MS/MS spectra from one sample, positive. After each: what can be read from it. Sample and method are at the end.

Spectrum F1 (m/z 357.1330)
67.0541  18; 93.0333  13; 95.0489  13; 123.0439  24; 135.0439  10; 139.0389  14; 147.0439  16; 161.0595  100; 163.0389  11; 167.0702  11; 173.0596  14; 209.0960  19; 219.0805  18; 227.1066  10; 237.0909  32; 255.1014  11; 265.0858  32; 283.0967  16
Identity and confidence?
The ion is C20H21O6+. Eluted at 557 s.
Annotated peaks: 67.0541 C5H7+ | 93.0333 C6H5O+ | 95.0489 C6H7O+ | 123.0439 C7H7O2+ | 135.0439 C8H7O2+ | 139.0389 C7H7O3+ | 147.0439 C9H7O2+ | 161.0595 C10H9O2+ | 163.0389 C9H7O3+ | 167.0702 C9H11O3+ | 173.0596 C11H9O2+ | 209.0960 C15H13O+ | 219.0805 C16H11O+ | 227.1066 C15H15O2+ | 237.0909 C16H13O2+ | 255.1014 C16H15O3+ | 265.0858 C17H13O3+ (loss of C3H8O3) | 283.0967 C17H15O4+ (loss of C3H6O2)

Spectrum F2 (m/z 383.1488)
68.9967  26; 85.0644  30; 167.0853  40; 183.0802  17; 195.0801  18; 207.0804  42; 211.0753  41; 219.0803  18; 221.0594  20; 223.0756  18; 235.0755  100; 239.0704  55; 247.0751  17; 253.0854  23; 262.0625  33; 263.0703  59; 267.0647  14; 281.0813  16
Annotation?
The ion is C22H23O6+. Eluted at 560 s.
Annotated peaks: 68.9967 C3HO2+ | 85.0644 C5H9O+ | 167.0853 C13H11+ | 183.0802 C13H11O+ | 195.0801 C14H11O+ | 207.0804 C15H11O+ | 211.0753 C14H11O2+ | 219.0803 C16H11O+ | 221.0594 C15H9O2+ | 223.0756 C15H11O2+ | 235.0755 C16H11O2+ | 239.0704 C15H11O3+ | 247.0751 C17H11O2+ | 253.0854 C16H13O3+ | 262.0625 C17H10O3+• | 263.0703 C17H11O3+ | 267.0647 C16H11O4+

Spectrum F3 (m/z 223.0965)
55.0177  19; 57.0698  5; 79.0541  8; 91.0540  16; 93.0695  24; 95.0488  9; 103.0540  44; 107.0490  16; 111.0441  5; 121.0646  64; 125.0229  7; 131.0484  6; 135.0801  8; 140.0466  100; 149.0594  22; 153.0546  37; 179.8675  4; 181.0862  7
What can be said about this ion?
The ion is C12H15O4+. Likely class: Phenol esters. Eluted at 561 s.
Annotated peaks: 55.0177 C3H3O+ | 57.0698 C4H9+ | 79.0541 C6H7+ | 91.0540 C7H7+ | 93.0695 C7H9+ | 95.0488 C6H7O+ | 103.0540 C8H7+ | 107.0490 C7H7O+ | 111.0441 C6H7O2+ | 121.0646 C8H9O+ | 125.0229 C6H5O3+ (loss of C6H10O) | 131.0484 C9H7O+ (loss of C3H8O3) | 135.0801 C9H11O+ (loss of C3H4O3) | 140.0466 C7H8O3+• | 149.0594 C9H9O2+ (loss of C3H6O2) | 153.0546 C8H9O3+ (loss of C4H6O) | 181.0862 C10H13O3+ (loss of C2H2O)

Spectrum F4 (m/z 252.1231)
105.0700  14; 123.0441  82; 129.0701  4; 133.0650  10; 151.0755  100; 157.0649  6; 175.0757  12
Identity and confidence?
The ion is C13H18NO4+. Likely class: Phenol esters. Eluted at 564 s.
Annotated peaks: 105.0700 C8H9+ | 123.0441 C7H7O2+ | 129.0701 C10H9+ | 133.0650 C9H9O+ | 151.0755 C9H11O2+ | 157.0649 C11H9O+ (loss of C2H9NO3) | 175.0757 C11H11O2+ (loss of C2H7NO2)
Ranked candidates for C13H14O4 [M+NH4]+: 4-Allyl-1,2-diacetoxybenzene, C=CCc1ccc(OC(C)=O)c(OC(C)=O)c1: 0.35 | (2-acetyloxy-3-prop-2-enylphenyl) acetate, C=CCc1cccc(OC(C)=O)c1OC(C)=O: 0.05 | something else: 0.60

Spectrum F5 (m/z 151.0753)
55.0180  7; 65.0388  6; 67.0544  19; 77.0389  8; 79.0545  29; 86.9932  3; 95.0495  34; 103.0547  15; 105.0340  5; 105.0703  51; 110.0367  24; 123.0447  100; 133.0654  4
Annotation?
Likely formula C9H10O2 ([M+H]+, ion C9H11O2+). Likely class: Phenols. Eluted at 564 s.
Annotated peaks: 55.0180 C3H3O+ (loss of C6H8O) | 65.0388 C5H5+ (loss of C4H6O2) | 67.0544 C5H7+ (loss of C4H4O2) | 77.0389 C6H5+ (loss of C3H6O2) | 79.0545 C6H7+ (loss of C3H4O2) | 95.0495 C6H7O+ (loss of C3H4O) | 103.0547 C8H7+ (loss of CH4O2) | 105.0340 C7H5O+ (loss of C2H6O) | 105.0703 C8H9+ (loss of CH2O2) | 110.0367 C6H6O2+• | 123.0447 C7H7O2+ (loss of C2H4) | 133.0654 C9H9O+ (loss of H2O)

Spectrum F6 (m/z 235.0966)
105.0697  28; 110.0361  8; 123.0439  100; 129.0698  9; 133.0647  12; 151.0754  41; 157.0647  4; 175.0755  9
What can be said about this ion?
The ion is C13H15O4+. Likely class: Phenol esters. Eluted at 565 s.
Annotated peaks: 105.0697 C8H9+ | 123.0439 C7H7O2+ | 129.0698 C10H9+ | 133.0647 C9H9O+ | 151.0754 C9H11O2+ (loss of C4H4O2) | 175.0755 C11H11O2+ (loss of C2H4O2)

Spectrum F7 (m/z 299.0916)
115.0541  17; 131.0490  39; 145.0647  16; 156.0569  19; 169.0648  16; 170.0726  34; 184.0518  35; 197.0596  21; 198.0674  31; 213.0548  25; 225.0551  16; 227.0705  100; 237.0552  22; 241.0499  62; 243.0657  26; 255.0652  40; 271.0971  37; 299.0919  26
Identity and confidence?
The ion is C17H15O5+. Eluted at 572 s.
Annotated peaks: 115.0541 C9H7+ | 131.0490 C9H7O+ | 145.0647 C10H9O+ | 156.0569 C11H8O+• | 169.0648 C12H9O+ | 170.0726 C12H10O+• | 184.0518 C12H8O2+• | 197.0596 C13H9O2+ | 198.0674 C13H10O2+• | 213.0548 C13H9O3+ (loss of C4H6O2) | 227.0705 C14H11O3+ (loss of C3H4O2) | 241.0499 C14H9O4+ (loss of C3H6O) | 255.0652 C15H11O4+ (loss of C2H4O) | 299.0919 C17H15O5+ precursor

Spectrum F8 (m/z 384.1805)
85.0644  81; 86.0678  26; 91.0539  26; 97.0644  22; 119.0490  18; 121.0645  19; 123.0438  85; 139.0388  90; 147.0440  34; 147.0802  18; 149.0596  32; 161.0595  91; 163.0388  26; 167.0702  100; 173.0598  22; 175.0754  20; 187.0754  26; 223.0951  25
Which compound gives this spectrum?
Best ion formula, uncertain: C22H26NO5+. Eluted at 576 s.
Annotated peaks: 85.0644 C5H9O+ | 91.0539 C7H7+ | 97.0644 C6H9O+ | 119.0490 C8H7O+ | 121.0645 C8H9O+ | 123.0438 C7H7O2+ | 139.0388 C7H7O3+ | 147.0440 C9H7O2+ | 147.0802 C10H11O+ | 149.0596 C9H9O2+ | 161.0595 C10H9O2+ | 163.0388 C9H7O3+ | 167.0702 C9H11O3+ | 173.0598 C11H9O2+ | 175.0754 C11H11O2+ | 187.0754 C12H11O2+ | 223.0951 C12H15O4+

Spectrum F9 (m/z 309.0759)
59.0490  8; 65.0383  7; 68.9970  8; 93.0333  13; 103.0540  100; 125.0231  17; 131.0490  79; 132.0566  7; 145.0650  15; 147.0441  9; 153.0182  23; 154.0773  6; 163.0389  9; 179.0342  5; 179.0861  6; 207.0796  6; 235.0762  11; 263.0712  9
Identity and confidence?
The ion is C18H13O5+. Eluted at 581 s.
Annotated peaks: 65.0383 C5H5+ | 68.9970 C3HO2+ | 93.0333 C6H5O+ | 103.0540 C8H7+ | 125.0231 C6H5O3+ | 131.0490 C9H7O+ | 145.0650 C10H9O+ | 147.0441 C9H7O2+ | 153.0182 C7H5O4+ | 163.0389 C9H7O3+ | 179.0342 C9H7O4+ | 179.0861 C14H11+ | 207.0796 C15H11O+

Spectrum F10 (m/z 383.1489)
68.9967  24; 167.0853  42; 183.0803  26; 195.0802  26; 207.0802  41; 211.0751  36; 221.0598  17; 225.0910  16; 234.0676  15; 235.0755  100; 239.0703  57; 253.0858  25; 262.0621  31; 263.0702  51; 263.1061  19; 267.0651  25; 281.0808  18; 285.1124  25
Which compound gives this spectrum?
The ion is C22H23O6+. Eluted at 594 s.
Annotated peaks: 68.9967 C3HO2+ | 167.0853 C13H11+ | 183.0803 C13H11O+ | 195.0802 C14H11O+ | 207.0802 C15H11O+ | 211.0751 C14H11O2+ | 221.0598 C15H9O2+ | 225.0910 C15H13O2+ | 234.0676 C16H10O2+• | 235.0755 C16H11O2+ | 239.0703 C15H11O3+ | 253.0858 C16H13O3+ | 262.0621 C17H10O3+• | 263.0702 C17H11O3+ | 263.1061 C18H15O2+ | 267.0651 C16H11O4+ | 281.0808 C17H13O4+ | 285.1124 C17H17O4+ (loss of C5H6O2)

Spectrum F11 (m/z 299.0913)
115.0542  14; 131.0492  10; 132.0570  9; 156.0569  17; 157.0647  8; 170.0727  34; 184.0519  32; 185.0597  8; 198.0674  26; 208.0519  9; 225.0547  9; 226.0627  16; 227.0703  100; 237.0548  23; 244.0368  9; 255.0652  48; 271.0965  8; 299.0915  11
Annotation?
The ion is C17H15O5+. Eluted at 598 s.
Annotated peaks: 115.0542 C9H7+ | 131.0492 C9H7O+ | 156.0569 C11H8O+• | 157.0647 C11H9O+ | 170.0727 C12H10O+• | 184.0519 C12H8O2+• | 185.0597 C12H9O2+ | 198.0674 C13H10O2+• | 225.0547 C14H9O3+ (loss of C3H6O2) | 226.0627 C14H10O3+• | 227.0703 C14H11O3+ (loss of C3H4O2) | 237.0548 C15H9O3+ (loss of C2H6O2) | 255.0652 C15H11O4+ (loss of C2H4O) | 271.0965 C16H15O4+ (loss of CO) | 299.0915 C17H15O5+ precursor

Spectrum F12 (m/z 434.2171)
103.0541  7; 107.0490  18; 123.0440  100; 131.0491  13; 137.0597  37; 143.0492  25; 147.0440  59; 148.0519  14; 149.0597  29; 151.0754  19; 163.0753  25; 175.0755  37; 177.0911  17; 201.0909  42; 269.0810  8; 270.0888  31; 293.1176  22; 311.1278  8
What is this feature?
Likely formula C23H28O7 ([M+NH4]+, ion C23H32NO7+). Eluted at 603 s.
Annotated peaks: 103.0541 C8H7+ | 107.0490 C7H7O+ | 123.0440 C7H7O2+ | 131.0491 C9H7O+ | 137.0597 C8H9O2+ | 143.0492 C10H7O+ | 147.0440 C9H7O2+ | 148.0519 C9H8O2+• | 149.0597 C9H9O2+ | 151.0754 C9H11O2+ | 163.0753 C10H11O2+ | 175.0755 C11H11O2+ | 177.0911 C11H13O2+ | 201.0909 C13H13O2+ | 270.0888 C16H14O4+•

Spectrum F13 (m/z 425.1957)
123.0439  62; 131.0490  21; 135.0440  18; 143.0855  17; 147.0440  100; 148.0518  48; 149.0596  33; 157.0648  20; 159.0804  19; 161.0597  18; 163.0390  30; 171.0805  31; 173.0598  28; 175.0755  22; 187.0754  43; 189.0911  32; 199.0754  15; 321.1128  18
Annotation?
The ion is C25H29O6+. Eluted at 611 s.
Annotated peaks: 123.0439 C7H7O2+ | 131.0490 C9H7O+ | 135.0440 C8H7O2+ | 143.0855 C11H11+ | 147.0440 C9H7O2+ | 148.0518 C9H8O2+• | 149.0596 C9H9O2+ | 157.0648 C11H9O+ | 159.0804 C11H11O+ | 161.0597 C10H9O2+ | 163.0390 C9H7O3+ | 171.0805 C12H11O+ | 173.0598 C11H9O2+ | 175.0755 C11H11O2+ | 187.0754 C12H11O2+ | 189.0911 C12H13O2+ | 199.0754 C13H11O2+

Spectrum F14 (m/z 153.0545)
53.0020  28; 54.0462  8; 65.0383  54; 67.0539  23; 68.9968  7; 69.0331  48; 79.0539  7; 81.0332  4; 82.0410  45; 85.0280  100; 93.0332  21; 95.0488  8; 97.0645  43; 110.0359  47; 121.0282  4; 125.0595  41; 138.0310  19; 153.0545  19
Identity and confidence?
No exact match. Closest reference: Syringic acid, COc1cc(C(=O)O)cc(OC)c1O ([M+H-H2O]+ 181.0495), shifted by -27.9949 (-CO). Ion formula C8H9O3+. Treat the relationship as a lead only. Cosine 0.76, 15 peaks. Eluted at 615 s.
Annotated peaks: 65.0383 C5H5+ (loss of C3H4O3) | 67.0539 C5H7+ (loss of C3H2O3) | 69.0331 C4H5O+ (loss of C4H4O2) | 79.0539 C6H7+ (loss of C2H2O3) | 85.0280 C4H5O2+ (loss of C4H4O) | 93.0332 C6H5O+ (loss of C2H4O2) | 95.0488 C6H7O+ (loss of C2H2O2) | 97.0645 C6H9O+ (loss of C2O2) | 110.0359 C6H6O2+• | 125.0595 C7H9O2+ (loss of CO) | 138.0310 C7H6O3+• | 153.0545 C8H9O3+ precursor

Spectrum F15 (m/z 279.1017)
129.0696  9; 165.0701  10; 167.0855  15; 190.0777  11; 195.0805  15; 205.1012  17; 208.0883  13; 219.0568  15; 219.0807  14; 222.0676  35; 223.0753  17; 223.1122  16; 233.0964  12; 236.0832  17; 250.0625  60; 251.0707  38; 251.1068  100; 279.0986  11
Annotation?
The ion is C18H15O3+. Eluted at 615 s.
Annotated peaks: 129.0696 C10H9+ | 165.0701 C13H9+ | 167.0855 C13H11+ | 190.0777 C15H10+• | 195.0805 C14H11O+ (loss of C4H4O2) | 205.1012 C16H13+ (loss of C2H2O3) | 208.0883 C15H12O+• | 219.0807 C16H11O+ (loss of C2H4O2) | 222.0676 C15H10O2+• | 223.0753 C15H11O2+ (loss of C3H4O) | 223.1122 C16H15O+ (loss of C2O2) | 233.0964 C17H13O+ (loss of CH2O2) | 236.0832 C16H12O2+• | 250.0625 C16H10O3+• | 251.1068 C17H15O2+ (loss of CO) | 279.0986 C18H15O3+ precursor

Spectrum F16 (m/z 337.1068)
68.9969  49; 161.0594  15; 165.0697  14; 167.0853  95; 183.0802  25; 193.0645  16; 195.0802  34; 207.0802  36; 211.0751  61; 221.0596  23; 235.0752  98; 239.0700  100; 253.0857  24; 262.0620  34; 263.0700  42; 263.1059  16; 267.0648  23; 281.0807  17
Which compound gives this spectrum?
The ion is C20H17O5+. Eluted at 615 s.
Annotated peaks: 68.9969 C3HO2+ | 161.0594 C10H9O2+ | 165.0697 C13H9+ | 167.0853 C13H11+ | 183.0802 C13H11O+ | 193.0645 C14H9O+ | 195.0802 C14H11O+ | 207.0802 C15H11O+ | 211.0751 C14H11O2+ | 221.0596 C15H9O2+ | 235.0752 C16H11O2+ | 239.0700 C15H11O3+ (loss of C5H6O2) | 253.0857 C16H13O3+ (loss of C4H4O2) | 262.0620 C17H10O3+• | 263.0700 C17H11O3+ (loss of C3H6O2) | 263.1059 C18H15O2+ (loss of C2H2O3) | 267.0648 C16H11O4+ (loss of C4H6O) | 281.0807 C17H13O4+ (loss of C3H4O)

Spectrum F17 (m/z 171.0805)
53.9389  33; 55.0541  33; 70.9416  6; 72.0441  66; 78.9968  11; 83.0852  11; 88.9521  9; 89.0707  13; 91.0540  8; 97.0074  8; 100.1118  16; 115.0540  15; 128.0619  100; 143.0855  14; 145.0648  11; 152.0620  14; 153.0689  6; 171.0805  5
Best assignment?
The ion is C12H11O+. Eluted at 616 s.
Annotated peaks: 55.0541 C4H7+ | 91.0540 C7H7+ (loss of C5H4O) | 115.0540 C9H7+ (loss of C3H4O) | 128.0619 C10H8+• | 143.0855 C11H11+ (loss of CO) | 145.0648 C10H9O+ (loss of C2H2) | 152.0620 C12H8+• | 153.0689 C12H9+ (loss of H2O) | 171.0805 C12H11O+ precursor

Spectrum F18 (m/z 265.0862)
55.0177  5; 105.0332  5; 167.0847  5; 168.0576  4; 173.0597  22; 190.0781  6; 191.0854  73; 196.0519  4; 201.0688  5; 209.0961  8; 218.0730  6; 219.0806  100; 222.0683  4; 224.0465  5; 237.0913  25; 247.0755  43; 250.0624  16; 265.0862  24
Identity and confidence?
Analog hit: a known compound | C=C1COc2c1c(O)c(O)c1c2ccc2c(C)cccc21 | [M+H]+ | delta -14.0157 | -CH2. That gives C17H12O3 ([M+H]+). The formula is firmer than the structure. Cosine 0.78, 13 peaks. Eluted at 629 s.
Annotated peaks: 167.0847 C13H11+ (loss of C4H2O3) | 191.0854 C15H11+ (loss of C2H2O3) | 201.0688 C16H9+ (loss of CH2O2 + H2O) | 209.0961 C15H13O+ (loss of C2O2) | 219.0806 C16H11O+ (loss of CH2O2) | 237.0913 C16H13O2+ (loss of CO) | 247.0755 C17H11O2+ (loss of H2O) | 250.0624 C16H10O3+• | 265.0862 C17H13O3+ precursor

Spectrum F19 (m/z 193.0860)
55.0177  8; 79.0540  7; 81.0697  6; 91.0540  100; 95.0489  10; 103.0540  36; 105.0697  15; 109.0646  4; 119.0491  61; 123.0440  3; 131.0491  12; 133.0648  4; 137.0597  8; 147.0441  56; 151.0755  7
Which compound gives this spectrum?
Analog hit: 3-hydroxycinnamic acid | O=C(O)C=Cc1cccc(O)c1 | [M+H]+ | delta +28.0313 | +C2H4. Likely C11H12O3, observed as [M+H]+. Treat the relationship as a lead only. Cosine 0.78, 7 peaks. Eluted at 629 s.
Annotated peaks: 79.0540 C6H7+ | 91.0540 C7H7+ | 105.0697 C8H9+ (loss of C3H4O3) | 119.0491 C8H7O+ (loss of C3H6O2) | 147.0441 C9H7O2+ (loss of C2H6O)

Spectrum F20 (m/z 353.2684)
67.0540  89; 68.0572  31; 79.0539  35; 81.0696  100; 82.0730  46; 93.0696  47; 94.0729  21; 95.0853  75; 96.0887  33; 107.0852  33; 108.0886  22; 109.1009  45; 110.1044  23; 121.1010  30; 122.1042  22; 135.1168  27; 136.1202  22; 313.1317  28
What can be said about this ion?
The ion is C21H37O4+. Eluted at 635 s.
Annotated peaks: 67.0540 C5H7+ | 79.0539 C6H7+ | 81.0696 C6H9+ | 93.0696 C7H9+ | 95.0853 C7H11+ | 107.0852 C8H11+ | 109.1009 C8H13+ | 121.1010 C9H13+ | 135.1168 C10H15+

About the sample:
Species: Piper
Mass spectrometer: Orbitrap ID-X
Preparation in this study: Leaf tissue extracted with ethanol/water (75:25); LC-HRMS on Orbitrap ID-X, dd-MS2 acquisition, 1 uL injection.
Material: leaf
Extract: ethanol/water 75:25
Method: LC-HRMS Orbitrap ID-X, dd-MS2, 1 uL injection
Title: Piper Plants LC-HRMS Screening
